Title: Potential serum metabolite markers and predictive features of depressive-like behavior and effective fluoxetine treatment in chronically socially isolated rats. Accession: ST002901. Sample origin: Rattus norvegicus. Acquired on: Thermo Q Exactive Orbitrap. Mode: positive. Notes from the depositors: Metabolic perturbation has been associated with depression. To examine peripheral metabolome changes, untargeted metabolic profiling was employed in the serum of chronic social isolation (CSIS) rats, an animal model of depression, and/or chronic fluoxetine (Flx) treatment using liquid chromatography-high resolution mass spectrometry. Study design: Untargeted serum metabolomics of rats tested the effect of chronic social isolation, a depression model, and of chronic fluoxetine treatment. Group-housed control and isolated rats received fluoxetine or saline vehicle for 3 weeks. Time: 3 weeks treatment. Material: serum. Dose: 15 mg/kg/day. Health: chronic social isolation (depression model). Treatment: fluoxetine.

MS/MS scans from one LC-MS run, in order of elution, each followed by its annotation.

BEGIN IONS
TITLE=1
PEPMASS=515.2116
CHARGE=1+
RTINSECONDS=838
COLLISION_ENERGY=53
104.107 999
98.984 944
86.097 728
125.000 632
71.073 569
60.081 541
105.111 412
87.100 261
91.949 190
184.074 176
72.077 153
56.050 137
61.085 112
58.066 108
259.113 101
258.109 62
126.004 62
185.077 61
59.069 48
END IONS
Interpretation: Ion formula C16H41N2O12P2+; adduct and structure open. (p = 0.97).
Peaks: 184.074 = C5H15NO4P+ | 125.000 = C2H6O4P+ | 104.107 = C5H14NO+ | 98.984 = H4O4P+ | 86.097 = C5H12N+ | 60.081 = C3H10N+ | 58.066 = C3H8N+ | 56.050 = C3H6N+
Possible structures for C8H20NO6P [2M+H]+ (probability): Glycero-3-phosphocholine, C[N+](C)(C)CCOP(=O)([O-])OCC(O)CO: 0.30 | not listed: 0.70

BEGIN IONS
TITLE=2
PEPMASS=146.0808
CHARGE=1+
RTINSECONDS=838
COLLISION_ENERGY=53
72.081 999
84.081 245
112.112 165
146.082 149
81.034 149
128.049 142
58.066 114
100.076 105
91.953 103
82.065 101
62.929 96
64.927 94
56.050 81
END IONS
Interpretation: Ion formula C6H12NO3+; adduct and structure open. (p = 0.99).
Peaks: 146.082 = precursor | 100.076 = C5H10NO+ loss of CH2O2 | 84.081 = C5H10N+ loss of CH2O3 | 82.065 = C5H8N+ loss of CH2O2 + H2O | 81.034 = C5H5O+ loss of CH7NO2 | 72.081 = C4H10N+ loss of C2H2O3 | 58.066 = C3H8N+ loss of C3H4O3 | 56.050 = C3H6N+ loss of C3H6O3

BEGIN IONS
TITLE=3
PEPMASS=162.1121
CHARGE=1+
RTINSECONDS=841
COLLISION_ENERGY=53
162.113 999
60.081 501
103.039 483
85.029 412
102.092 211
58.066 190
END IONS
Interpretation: Ion formula C7H16NO3+; adduct and structure open. Class: Organonitrogen compounds. (p = 1.00).
Peaks: 162.113 = precursor | 103.039 = C4H7O3+ loss of C3H9N | 102.092 = C5H12NO+ loss of C2H4O2 | 85.029 = C4H5O2+ loss of C3H11NO | 60.081 = C3H10N+ | 58.066 = C3H8N+

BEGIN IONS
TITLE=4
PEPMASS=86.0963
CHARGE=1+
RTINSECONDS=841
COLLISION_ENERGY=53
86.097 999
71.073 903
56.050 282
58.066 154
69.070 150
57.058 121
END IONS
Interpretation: Ion formula C5H12N+; adduct and structure open. (p = 1.00).
Peaks: 86.097 = precursor | 69.070 = C5H9+ loss of NH3 | 58.066 = C3H8N+ loss of C2H4 | 56.050 = C3H6N+ loss of C2H6

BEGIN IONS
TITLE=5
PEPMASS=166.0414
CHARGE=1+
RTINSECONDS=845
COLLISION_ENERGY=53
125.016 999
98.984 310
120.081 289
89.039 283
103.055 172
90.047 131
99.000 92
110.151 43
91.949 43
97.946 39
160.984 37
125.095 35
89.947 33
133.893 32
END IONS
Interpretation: Ion formula C9H9ClN+; adduct and structure open. Class: Benzene and substituted derivatives. (p = 0.99).
Peaks: 125.016 = C7H6Cl+ loss of C2H3N | 103.055 = C8H7+ loss of CH2ClN | 99.000 = C5H4Cl+ loss of C4H5N | 90.047 = C7H6+• | 89.039 = C7H5+ loss of C2H4ClN

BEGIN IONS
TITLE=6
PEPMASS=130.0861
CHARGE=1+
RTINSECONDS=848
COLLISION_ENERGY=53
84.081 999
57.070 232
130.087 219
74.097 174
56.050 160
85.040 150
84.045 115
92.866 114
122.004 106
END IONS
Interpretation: Ion C6H12NO2+, likely [M+H]+ of C6H11NO2; structure open. Class: Carboxylic acids and derivatives. (p = 0.97).
Peaks: 130.087 = precursor | 84.081 = C5H10N+ loss of CH2O2 | 84.045 = C4H6NO+ loss of C2H6O | 74.097 = C4H12N+ loss of C2O2 | 57.070 = C4H9+ loss of C2H3NO2 | 56.050 = C3H6N+ loss of C3H6O2

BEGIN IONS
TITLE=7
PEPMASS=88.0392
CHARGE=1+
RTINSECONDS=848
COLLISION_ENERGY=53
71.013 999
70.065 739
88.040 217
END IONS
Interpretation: Ion formula C3H6NO2+; adduct and structure open. (p = 0.99).
Peaks: 88.040 = precursor | 71.013 = C3H3O2+ loss of NH3

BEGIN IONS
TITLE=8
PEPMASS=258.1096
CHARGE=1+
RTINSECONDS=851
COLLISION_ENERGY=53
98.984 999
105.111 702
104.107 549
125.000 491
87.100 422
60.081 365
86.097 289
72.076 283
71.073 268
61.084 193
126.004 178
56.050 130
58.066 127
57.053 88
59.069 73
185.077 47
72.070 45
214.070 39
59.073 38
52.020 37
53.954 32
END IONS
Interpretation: Ion formula C8H21NO6P+; adduct and structure open. Class: Glycerophospholipids. (p = 1.00).
Peaks: 125.000 = C2H6O4P+ | 104.107 = C5H14NO+ | 98.984 = H4O4P+ | 86.097 = C5H12N+ | 60.081 = C3H10N+ | 58.066 = C3H8N+ | 56.050 = C3H6N+
